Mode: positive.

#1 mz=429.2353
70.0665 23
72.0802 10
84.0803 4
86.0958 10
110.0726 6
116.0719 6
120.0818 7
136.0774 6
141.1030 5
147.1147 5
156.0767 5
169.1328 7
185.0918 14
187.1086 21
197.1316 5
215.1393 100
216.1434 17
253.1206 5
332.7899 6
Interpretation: Likely formula C19H32N4O7 ([M+H]+, ion C19H33N4O7+). RT 2.6 min.
Peak assignments: 72.0802 C4H10N+ | 86.0958 C5H12N+ | 120.0818 C8H10N+ | 141.1030 C7H13N2O+ | 156.0767 C6H10N3O2+ | 169.1328 C9H17N2O+ | 185.0918 C8H13N2O3+ | 187.1086 C8H15N2O3+ | 215.1393 C10H19N2O3+
Ranked candidates for C19H32N4O7 [M+H]+: 22% CC(C)C(N)C(=O)NC(CC(=O)O)C(=O)N1CCCC1C(=O)NC(C(=O)O)C(C)C (in silico) | 78% not listed

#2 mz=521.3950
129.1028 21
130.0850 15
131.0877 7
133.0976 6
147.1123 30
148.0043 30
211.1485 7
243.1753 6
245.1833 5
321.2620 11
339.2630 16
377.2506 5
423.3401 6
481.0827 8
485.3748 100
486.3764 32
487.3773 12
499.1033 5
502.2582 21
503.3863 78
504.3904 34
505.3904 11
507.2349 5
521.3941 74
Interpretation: Lys-DCA, CC(CCC(=O)NC(CCCCN)C(=O)O)C1CCC2C3CCC4CC(O)CCC4(C)C3CC(O)C12C or a close isomer (C30H52N2O5, [M+H]+). RT 4.9 min.
Peak assignments: 129.1028 C6H13N2O+ | 133.0976 C5H13N2O2+ | 147.1123 C6H15N2O2+ | 211.1485 C16H19+ | 243.1753 C17H23O+ | 339.2630 C19H35N2O3+ | 485.3748 C30H49N2O3+ | 503.3863 C30H51N2O4+ | 521.3941 precursor
Ranked candidates for C30H52N2O5 [M+H]+: 14% Lys-DCA, CC(CCC(=O)NC(CCCCN)C(=O)O)C1CCC2C3CCC4CC(O)CCC4(C)C3CC(O)C12C | 3% CC(CCC(=O)NCCCCC(N)C(=O)O)C1CCC2C3CCC4CC(O)CCC4(C)C3CC(O)C12C | 83% not listed

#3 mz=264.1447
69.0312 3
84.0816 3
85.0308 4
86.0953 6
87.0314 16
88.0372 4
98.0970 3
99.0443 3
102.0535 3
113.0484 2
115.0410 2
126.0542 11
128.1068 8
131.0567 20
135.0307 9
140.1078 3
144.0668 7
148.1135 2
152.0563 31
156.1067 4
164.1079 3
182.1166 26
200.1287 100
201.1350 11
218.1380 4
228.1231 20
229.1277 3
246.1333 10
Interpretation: Likely formula C11H21NO6 ([M+H]+, ion C11H22NO6+). Class: Carboxylic acids and derivatives. RT 0.5 min.
Peak assignments: 126.0542 C6H8NO2+ | 128.1068 C7H14NO+ | 152.0563 C4H10NO5+ | 200.1287 C10H18NO3+ | 228.1231 C11H18NO4+ | 246.1333 C11H20NO5+
Ranked candidates for C11H21NO6 [M+H]+: 19% CC(C)CC(NCC(=O)C(O)C(O)CO)C(=O)O | 16% CC(C)CC(NCC1(O)OCC(O)C1O)C(=O)O (in silico) | 65% not listed

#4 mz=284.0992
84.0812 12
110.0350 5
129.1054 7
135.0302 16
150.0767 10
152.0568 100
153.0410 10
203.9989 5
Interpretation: Likely formula C10H13N5O5 ([M+H]+, ion C10H14N5O5+). Class: Purine nucleosides. RT 0.5 min.
Peak assignments: 84.0812 C5H10N+ | 110.0350 C4H4N3O+ | 135.0302 C5H3N4O+ | 152.0568 C5H6N5O+ | 153.0410 C5H5N4O2+
Ranked candidates for C10H13N5O5 [M+H]+: 42% Guanosine, Nc1nc2c(ncn2C2OC(CO)C(O)C2O)c(=O)[nH]1 | 58% not listed

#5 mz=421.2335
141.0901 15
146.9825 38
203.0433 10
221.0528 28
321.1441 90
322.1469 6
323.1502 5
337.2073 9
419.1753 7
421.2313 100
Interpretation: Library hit: Tri(butoxyethyl)phosphate; C18H39O7P; [M+Na]+; CCCCOCCOP(=O)(OCCOCCCC)OCCOCCCC. A positional isomer or stereoisomer could give the same spectrum. RT 6.9 min.
Peak assignments: 146.9825 C2H5NaO4P+ | 321.1441 C12H27NaO6P+ | 421.2313 precursor

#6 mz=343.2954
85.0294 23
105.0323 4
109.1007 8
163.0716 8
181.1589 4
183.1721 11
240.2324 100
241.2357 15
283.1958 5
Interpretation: The ion is C19H39N2O3+. Class: Carboxylic acids and derivatives. RT 5.3 min.
Peak assignments: 85.0294 C4H5O2+ | 109.1007 C8H13+ | 181.1589 C12H21O+ | 240.2324 C15H30NO+

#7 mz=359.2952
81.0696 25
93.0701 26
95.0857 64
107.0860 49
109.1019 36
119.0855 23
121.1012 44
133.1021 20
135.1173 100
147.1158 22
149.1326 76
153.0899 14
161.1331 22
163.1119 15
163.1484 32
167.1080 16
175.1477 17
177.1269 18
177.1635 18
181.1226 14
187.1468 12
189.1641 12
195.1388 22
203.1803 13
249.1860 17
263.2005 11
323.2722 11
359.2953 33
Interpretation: The ion is C24H39O2+. Class: Steroids and steroid derivatives. RT 7.1 min.
Peak assignments: 81.0696 C6H9+ | 93.0701 C7H9+ | 95.0857 C7H11+ | 107.0860 C8H11+ | 109.1019 C8H13+ | 119.0855 C9H11+ | 121.1012 C9H13+ | 133.1021 C10H13+ | 135.1173 C10H15+ | 149.1326 C11H17+ | 161.1331 C12H17+ | 163.1119 C11H15O+ | 163.1484 C12H19+ | 175.1477 C13H19+ | 177.1269 C12H17O+ | 177.1635 C13H21+ | 181.1226 C11H17O2+ | 189.1641 C14H21+ | 195.1388 C12H19O2+ | 203.1803 C15H23+ | 249.1860 C16H25O2+ | 263.2005 C17H27O2+ | 323.2722 C24H35+ | 359.2953 precursor

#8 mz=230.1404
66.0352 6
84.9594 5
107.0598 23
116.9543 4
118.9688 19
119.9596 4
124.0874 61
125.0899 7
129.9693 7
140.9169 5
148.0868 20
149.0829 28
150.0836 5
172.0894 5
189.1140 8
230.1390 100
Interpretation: The ion is C12H16N5+. Class: Diazines. RT 12.3 min.
Peak assignments: 107.0598 C6H7N2+ | 124.0874 C6H10N3+ | 148.0868 C8H10N3+ | 149.0829 C7H9N4+ | 189.1140 C10H13N4+ | 230.1390 precursor

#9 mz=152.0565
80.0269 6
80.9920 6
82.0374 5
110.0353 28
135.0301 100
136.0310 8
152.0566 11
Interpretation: The ion is C5H6N5O+. Class: Imidazopyrimidines. RT 0.5 min.
Peak assignments: 110.0353 C4H4N3O+ | 135.0301 C5H3N4O+ | 152.0566 precursor

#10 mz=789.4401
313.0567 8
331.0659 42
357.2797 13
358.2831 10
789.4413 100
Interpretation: The ion is C41H66NaO13+. Class: Prenol lipids. RT 5.6 min.
Peak assignments: 313.0567 C13H13O9+ | 331.0659 C13H15O10+ | 357.2797 C24H37O2+ | 789.4413 precursor
Ranked candidates for C41H66O13 [M+Na]+: 11% Soyasaponin IV, CC1(C)CC(O)C2(C)CCC3(C)C(=CCC4C5(C)CCC(OC6OC(C(=O)O)C(O)C(O)C6OC6OCC(O)C(O)C6O)C(C)(CO)C5CCC43C)C2C1 | 8% CC1(C)CC(O)C2(C)CCC3(C)C(=CCC4C5(C)CCC(OC6OC(C(=O)O)C(O)C(O)C6OC6OC(CO)C(O)C6O)C(C)(CO)C5CCC43C)C2C1 | 81% not listed

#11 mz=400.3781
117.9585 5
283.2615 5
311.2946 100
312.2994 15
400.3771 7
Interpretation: The ion is C24H50NO3+. RT 7.8 min.
Peak assignments: 311.2946 C20H39O2+ | 400.3771 precursor
Ranked candidates for C24H50NO3 [M]+: 40% 2-hydroxyethyl-dimethyl-(2-octadecanoyloxyethyl)azanium, CCCCCCCCCCCCCCCCCC(=O)OCC[N+](C)(C)CCO | 60% not listed

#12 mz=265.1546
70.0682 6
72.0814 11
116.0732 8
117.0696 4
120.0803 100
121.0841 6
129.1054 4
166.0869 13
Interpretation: Likely formula C14H20N2O3 ([M+H]+, ion C14H21N2O3+). Class: Carboxylic acids and derivatives. RT 2.7 min.
Peak assignments: 72.0814 C4H10N+ | 120.0803 C8H10N+ | 166.0869 C9H12NO2+

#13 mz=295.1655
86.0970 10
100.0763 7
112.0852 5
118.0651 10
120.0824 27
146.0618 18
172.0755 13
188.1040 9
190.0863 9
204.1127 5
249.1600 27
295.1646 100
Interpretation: The ion is C15H23N2O4+. RT 2.6 min.
Peak assignments: 86.0970 C5H12N+ | 100.0763 C5H10NO+ | 118.0651 C8H8N+ | 190.0863 C11H12NO2+ | 249.1600 C14H21N2O2+ | 295.1646 precursor
Ranked candidates for C15H22N2O4 [M+H]+: 9% NCCCCC(NC(Cc1ccccc1)C(=O)O)C(=O)O | 6% 2-(6-aminohexanoylamino)-3-(4-hydroxyphenyl)propanoic acid, NCCCCCC(=O)NC(Cc1ccc(O)cc1)C(=O)O | 85% not listed

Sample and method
Species: Acinonyx jubatus
Acquired on: maXis
Study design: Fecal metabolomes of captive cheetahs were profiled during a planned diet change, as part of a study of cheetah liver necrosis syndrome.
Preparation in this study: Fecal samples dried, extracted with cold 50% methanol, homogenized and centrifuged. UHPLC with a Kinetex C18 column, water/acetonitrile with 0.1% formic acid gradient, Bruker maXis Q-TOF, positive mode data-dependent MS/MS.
Sample metadata: material: feces; extract: 50% methanol; method: C18 UHPLC, maXis Q-TOF, positive mode; treatment: beef-only diet
Dataset: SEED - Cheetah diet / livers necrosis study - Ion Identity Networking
